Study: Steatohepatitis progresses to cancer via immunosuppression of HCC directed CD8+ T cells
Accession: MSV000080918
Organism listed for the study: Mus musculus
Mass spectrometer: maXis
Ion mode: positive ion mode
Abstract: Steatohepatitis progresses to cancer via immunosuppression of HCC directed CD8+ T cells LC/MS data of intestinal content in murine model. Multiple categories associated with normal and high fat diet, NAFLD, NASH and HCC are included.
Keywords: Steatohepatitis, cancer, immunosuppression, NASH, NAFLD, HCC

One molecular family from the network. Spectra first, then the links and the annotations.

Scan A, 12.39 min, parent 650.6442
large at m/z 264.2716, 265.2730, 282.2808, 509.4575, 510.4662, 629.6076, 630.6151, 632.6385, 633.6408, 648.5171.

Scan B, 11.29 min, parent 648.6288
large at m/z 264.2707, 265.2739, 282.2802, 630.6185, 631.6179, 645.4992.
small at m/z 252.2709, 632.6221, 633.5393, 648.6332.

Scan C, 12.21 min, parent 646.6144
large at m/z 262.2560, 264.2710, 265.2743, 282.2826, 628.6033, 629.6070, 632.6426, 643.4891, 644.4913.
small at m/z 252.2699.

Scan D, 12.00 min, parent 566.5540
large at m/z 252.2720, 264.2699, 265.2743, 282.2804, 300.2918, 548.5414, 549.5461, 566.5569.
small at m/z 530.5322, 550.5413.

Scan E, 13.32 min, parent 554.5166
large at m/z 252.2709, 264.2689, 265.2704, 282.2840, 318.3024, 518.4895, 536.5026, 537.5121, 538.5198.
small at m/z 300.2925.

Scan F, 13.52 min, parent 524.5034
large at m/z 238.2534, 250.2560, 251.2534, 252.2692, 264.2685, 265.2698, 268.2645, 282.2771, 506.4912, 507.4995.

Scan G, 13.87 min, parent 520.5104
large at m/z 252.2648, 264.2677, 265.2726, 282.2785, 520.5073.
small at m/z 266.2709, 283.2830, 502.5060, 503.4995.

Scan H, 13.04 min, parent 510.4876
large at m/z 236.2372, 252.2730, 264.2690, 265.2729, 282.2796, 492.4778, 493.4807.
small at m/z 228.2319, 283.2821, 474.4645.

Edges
B = H +C10H18 (138.1412)
B = C +H2 (2.0144)
B = D +C6H10 (82.0748)
B = G +C8H16O (128.1184)
E = H +C2H4O (44.0290)
F = H +CH2 (14.0158)
A = C +H4 (4.0298)

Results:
B: Assigned ions: 630.6185 C42H80NO2+, 282.2802 C18H36NO+, 264.2707 C18H34N+, 252.2709 C17H34N+. [M+H]+ of Cer 18:1;O2/24:1, C42H81NO3 (rule-based lipid annotation).
H: Peaks explained: 492.4778 C32H62NO2+, 282.2796 C18H36NO+, 264.2690 C18H34N+, 236.2372 C16H30N+. ceramide; Cer 18:1;O2/14:0; C32H63NO3; [M+H]+.
C: Fragments are those of a ceramide. Mass fits Cer 18:1;O2/24:2, C42H79NO3, as [M+H]+. Double-bond positions are not determined.
D: Head-group and chain ions give ceramide: Cer 18:1;O2/18:0, C36H71NO3, [M+H]+.
G: Best ion formula, uncertain: C34H66NO2+. This ion alone may not settle the call.
E: Likely formula C34H67NO4 ([M+H]+, ion C34H68NO4+).
F: Cer 18:1;O2/15:0, C33H65NO3, [M+H]+; ceramide by its class-specific fragments.
A: ceramide; Cer 18:1;O2/24:0; C42H83NO3; [M+H]+.
